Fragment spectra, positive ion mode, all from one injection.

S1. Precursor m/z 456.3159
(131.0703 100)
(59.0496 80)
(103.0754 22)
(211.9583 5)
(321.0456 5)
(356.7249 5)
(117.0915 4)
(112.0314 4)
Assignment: Fragment formulas: 131.0703 C6H11O3+, 117.0915 C6H13O2+, 103.0754 C5H11O2+, 59.0496 C3H7O+. Ion C21H46NO9+, likely [M+NH4]+ of C21H42O9; structure open. Estimated probability 0.99. Eluted at 4.3 min.
Possible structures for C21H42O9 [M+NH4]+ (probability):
  CC(O)COC(C)COC(C)COC(C)COC(C)COC(C)COC(C)C(=O)O (in silico) (15%)
  CC(O)COC(C)COC(C)COC(C)COC(C)COC(C)COCCC(=O)O (5%)
  not listed (80%)

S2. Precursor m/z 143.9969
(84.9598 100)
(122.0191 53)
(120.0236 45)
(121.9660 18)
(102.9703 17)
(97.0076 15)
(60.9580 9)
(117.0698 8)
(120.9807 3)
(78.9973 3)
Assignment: No annotation. Eluted at 3.1 min.

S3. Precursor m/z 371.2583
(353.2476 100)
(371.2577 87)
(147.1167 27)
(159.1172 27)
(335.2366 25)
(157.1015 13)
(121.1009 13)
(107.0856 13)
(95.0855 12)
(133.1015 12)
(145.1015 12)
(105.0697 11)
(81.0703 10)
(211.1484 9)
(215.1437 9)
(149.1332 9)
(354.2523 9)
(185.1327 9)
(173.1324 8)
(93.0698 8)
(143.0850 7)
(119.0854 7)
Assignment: Fragment formulas: 353.2476 C24H33O2+, 159.1172 C12H15+, 147.1167 C11H15+. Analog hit: Deoxycholic acid | CC(CCC(=O)O)C1CCC2C3CCC4CC(O)CCC4(C)C3CC(O)C12C | [M+H-H2O]+ | delta -4.0313 | -H4. Ion formula C24H35O3+. The formula is firmer than the structure. Eluted at 3.8 min.

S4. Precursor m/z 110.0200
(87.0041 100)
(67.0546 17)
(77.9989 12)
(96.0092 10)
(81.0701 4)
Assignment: Not annotated. Eluted at 4.6 min.

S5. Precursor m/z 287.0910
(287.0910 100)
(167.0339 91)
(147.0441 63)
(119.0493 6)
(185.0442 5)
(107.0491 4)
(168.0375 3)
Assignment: Peaks explained: 167.0339 C8H7O4+, 147.0441 C9H7O2+. Level 2: Sakuranetin | C16H14O5 | [M+H]+ | COc1cc(O)c2c(c1)OC(c1ccc(O)cc1)CC2=O. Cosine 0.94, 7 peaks. Eluted at 5.0 min.

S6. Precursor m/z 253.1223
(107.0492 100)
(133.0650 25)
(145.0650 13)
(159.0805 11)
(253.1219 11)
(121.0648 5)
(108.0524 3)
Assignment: Fragment formulas: 159.0805 C11H11O+, 145.0650 C10H9O+, 133.0650 C9H9O+, 121.0648 C8H9O+, 107.0492 C7H7O+. Ion formula C17H17O2+; adduct and structure open. Estimated probability 1.00. Eluted at 4.2 min.
Possible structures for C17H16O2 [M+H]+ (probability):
  2,2'-spirobi[1,3-dihydroindene]-5,5'-diol, Oc1ccc2c(c1)CC1(C2)Cc2ccc(O)cc2C1 (5%)
  1,5-bis(4-hydroxyphenyl)-1,4-pentadiene, Oc1ccc(C=CCC=Cc2ccc(O)cc2)cc1 (4%)
  Oc1ccc(CC2CC=Cc3cc(O)ccc32)cc1 (3%)
  not listed (88%)

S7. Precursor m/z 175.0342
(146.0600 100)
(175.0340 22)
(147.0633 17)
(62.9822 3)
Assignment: No confident match or formula. Eluted at 1.2 min.

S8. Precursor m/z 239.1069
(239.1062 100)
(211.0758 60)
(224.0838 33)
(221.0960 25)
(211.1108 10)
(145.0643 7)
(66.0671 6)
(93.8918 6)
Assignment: Ion formula C16H15O2+; adduct and structure open. Estimated probability 1.00. Eluted at 2.9 min.

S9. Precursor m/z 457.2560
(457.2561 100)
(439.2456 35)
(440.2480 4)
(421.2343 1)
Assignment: Ion C25H38NaO6+, likely [M+Na]+ of C25H38O6; structure open. Estimated probability 0.97. Eluted at 4.2 min.

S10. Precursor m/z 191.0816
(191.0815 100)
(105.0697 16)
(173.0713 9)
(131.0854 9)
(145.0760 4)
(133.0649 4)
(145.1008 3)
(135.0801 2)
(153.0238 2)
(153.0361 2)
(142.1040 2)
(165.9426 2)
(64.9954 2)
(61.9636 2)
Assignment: Assigned ions: 173.0713 C10H9N2O+, 145.0760 C9H9N2+, 135.0801 C9H11O+, 133.0649 C9H9O+, 105.0697 C8H9+. Ion formula C10H11N2O2+; adduct and structure open. Estimated probability 1.00. Eluted at 2.9 min.

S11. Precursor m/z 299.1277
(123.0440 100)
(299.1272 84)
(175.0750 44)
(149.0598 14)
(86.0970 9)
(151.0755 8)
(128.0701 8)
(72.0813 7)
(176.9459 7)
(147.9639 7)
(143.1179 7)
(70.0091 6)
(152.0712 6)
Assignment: Peaks explained: 175.0750 C11H11O2+, 151.0755 C9H11O2+, 149.0598 C9H9O2+, 123.0440 C7H7O2+. Ion formula C18H19O4+; adduct and structure open. Estimated probability 1.00. Eluted at 2.5 min.

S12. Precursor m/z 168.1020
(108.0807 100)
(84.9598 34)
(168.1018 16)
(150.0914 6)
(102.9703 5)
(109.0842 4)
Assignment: Fragment formulas: 150.0914 C9H12NO+, 108.0807 C7H10N+. Ion C9H14NO2+, likely [M+H]+ of C9H13NO2; structure open. Estimated probability 0.99. Eluted at 3.4 min.

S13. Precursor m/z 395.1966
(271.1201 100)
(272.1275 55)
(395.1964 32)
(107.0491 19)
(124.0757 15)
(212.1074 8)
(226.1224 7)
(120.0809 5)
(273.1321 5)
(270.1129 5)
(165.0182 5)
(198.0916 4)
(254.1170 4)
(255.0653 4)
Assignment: Fragment formulas: 272.1275 C16H18NO3+, 212.1074 C14H14NO+, 124.0757 C7H10NO+, 107.0491 C7H7O+. Ion formula probably C23H27N2O4+. Estimated probability 0.59. Eluted at 4.3 min.

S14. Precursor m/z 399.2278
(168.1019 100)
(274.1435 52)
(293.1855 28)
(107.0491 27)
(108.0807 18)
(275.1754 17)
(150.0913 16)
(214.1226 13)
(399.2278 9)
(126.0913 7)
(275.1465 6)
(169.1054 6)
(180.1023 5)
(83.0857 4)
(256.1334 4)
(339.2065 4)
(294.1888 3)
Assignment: Peaks explained: 293.1855 C16H25N2O3+, 274.1435 C16H20NO3+, 168.1019 C9H14NO2+. Ion C23H31N2O4+, likely [M+H]+ of C23H30N2O4; structure open. Estimated probability 0.84. Eluted at 4.6 min.

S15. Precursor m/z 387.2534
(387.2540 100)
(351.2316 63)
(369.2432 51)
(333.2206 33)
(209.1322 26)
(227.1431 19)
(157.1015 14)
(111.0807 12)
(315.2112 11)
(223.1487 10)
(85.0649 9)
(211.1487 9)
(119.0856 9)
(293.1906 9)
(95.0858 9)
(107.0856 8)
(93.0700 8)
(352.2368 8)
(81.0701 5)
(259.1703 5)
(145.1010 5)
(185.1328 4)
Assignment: Fragment formulas: 369.2432 C24H33O3+, 351.2316 C24H31O2+, 333.2206 C24H29O+, 227.1431 C16H19O+, 209.1322 C16H17+, 157.1015 C12H13+. Level 3: related to the [M+H-2H2O]+ ion of 3alpha,6beta,7beta,12alpha-Tetrahydroxy-5beta-cholan-24-oic Acid, CC(CCC(=O)O)C1CCC2C3C(O)C(O)C4CC(O)CCC4(C)C3CC(O)C12C, with -H2 (-2.0157 Da). Ion formula C24H35O4+. The scaffold is a hypothesis. Eluted at 4.0 min.

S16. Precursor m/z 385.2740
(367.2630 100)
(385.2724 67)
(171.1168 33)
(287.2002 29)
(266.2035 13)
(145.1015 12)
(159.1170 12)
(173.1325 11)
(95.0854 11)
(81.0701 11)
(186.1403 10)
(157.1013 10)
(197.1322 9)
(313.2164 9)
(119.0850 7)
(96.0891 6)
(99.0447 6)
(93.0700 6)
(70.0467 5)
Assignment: Fragment formulas: 367.2630 C25H35O2+, 287.2002 C19H27O2+, 173.1325 C13H17+, 171.1168 C13H15+, 159.1170 C12H15+, 145.1015 C11H13+. Ion formula C25H37O3+; adduct and structure open. Estimated probability 1.00. Eluted at 5.1 min.

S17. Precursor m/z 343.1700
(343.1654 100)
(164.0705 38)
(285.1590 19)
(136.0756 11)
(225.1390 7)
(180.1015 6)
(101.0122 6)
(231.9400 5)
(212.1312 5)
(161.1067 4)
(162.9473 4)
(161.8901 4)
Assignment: No annotation. Eluted at 3.9 min.

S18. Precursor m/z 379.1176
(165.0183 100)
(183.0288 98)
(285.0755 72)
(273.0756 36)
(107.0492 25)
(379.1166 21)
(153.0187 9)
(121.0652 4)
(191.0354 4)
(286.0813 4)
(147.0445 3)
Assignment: Fragment formulas: 285.0755 C16H13O5+, 183.0288 C8H7O5+, 165.0183 C8H5O4+. Ion formula C22H19O6+; adduct and structure open. Estimated probability 1.00. Eluted at 4.8 min.

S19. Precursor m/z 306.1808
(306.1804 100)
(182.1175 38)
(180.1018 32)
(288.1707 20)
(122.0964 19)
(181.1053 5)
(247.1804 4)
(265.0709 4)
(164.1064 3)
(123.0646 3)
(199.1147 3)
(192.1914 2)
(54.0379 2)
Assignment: Fragment formulas: 288.1707 C16H22N3O2+, 182.1175 C10H16NO2+, 180.1018 C10H14NO2+. Ion C16H24N3O3+, likely [M+H]+ of C16H23N3O3; structure open. Estimated probability 0.77. Eluted at 3.2 min.
Possible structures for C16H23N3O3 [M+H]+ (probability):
  OC1C(NCc2ccccn2)C2COC(O2)C1N1CCCC1 (8%)
  OC1C(NCc2ccncc2)C2COC(O2)C1N1CCCC1 (6%)
  not listed (86%)

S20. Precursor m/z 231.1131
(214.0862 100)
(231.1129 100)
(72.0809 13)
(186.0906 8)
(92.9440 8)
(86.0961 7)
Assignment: Fragment formulas: 214.0862 C13H12NO2+, 186.0906 C12H12NO+, 72.0809 C4H10N+. Ion formula C13H15N2O2+; adduct and structure open. Estimated probability 0.98. Eluted at 2.1 min.

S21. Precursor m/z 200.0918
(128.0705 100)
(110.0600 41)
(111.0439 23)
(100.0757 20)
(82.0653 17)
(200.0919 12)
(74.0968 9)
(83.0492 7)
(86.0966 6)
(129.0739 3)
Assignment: Fragment formulas: 128.0705 C6H10NO2+, 110.0600 C6H8NO+. Ion formula C9H14NO4+; adduct and structure open. Estimated probability 0.97. Eluted at 2.8 min.

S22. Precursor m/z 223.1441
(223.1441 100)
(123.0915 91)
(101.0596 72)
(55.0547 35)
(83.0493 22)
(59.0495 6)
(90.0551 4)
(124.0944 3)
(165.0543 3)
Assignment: Fragment formulas: 123.0915 C7H11N2+, 101.0596 C5H9O2+, 83.0493 C5H7O+, 55.0547 C4H7+. Ion formula probably C12H19N2O2+. Estimated probability 0.84. Eluted at 0.5 min.

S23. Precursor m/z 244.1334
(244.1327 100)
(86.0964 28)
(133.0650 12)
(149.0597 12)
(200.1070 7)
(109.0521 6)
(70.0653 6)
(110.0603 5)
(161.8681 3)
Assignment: Assigned ions: 200.1070 C13H14NO+, 149.0597 C9H9O2+, 133.0650 C9H9O+, 86.0964 C5H12N+. Ion formula probably C15H18NO2+. Estimated probability 0.84. Eluted at 2.8 min.

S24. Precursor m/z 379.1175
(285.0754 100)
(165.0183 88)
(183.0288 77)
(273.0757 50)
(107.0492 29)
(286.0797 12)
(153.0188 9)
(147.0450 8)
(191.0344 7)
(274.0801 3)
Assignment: Assigned ions: 285.0754 C16H13O5+, 273.0757 C15H13O5+, 183.0288 C8H7O5+, 165.0183 C8H5O4+, 153.0188 C7H5O4+, 107.0492 C7H7O+. Ion formula C22H19O6+; adduct and structure open. Likely class: Diarylheptanoids. Estimated probability 1.00. Eluted at 5.2 min.

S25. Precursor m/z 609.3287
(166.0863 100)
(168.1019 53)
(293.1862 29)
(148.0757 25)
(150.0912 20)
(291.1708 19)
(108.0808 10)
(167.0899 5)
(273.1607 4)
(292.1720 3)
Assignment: Assigned ions: 293.1862 C16H25N2O3+, 291.1708 C16H23N2O3+, 168.1019 C9H14NO2+, 166.0863 C9H12NO2+, 150.0912 C9H12NO+, 148.0757 C9H10NO+. Ion formula C33H45N4O7+; adduct and structure open. Estimated probability 0.96. Eluted at 4.5 min.

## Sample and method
Sample origin: Rattus
Instrument: Q Exactive
Preparation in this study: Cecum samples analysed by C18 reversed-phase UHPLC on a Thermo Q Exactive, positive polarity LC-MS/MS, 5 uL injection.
Study design: Rat cecum samples from a genome-wide mapping study of host gene and gut microbiome interaction, with effects on behavior, microbiome and metabolome. Samples were run in plates with wash, blank and standard-mix injections between them.
This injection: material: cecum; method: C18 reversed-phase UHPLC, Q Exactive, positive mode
Data set: SEED - Rat Cecum
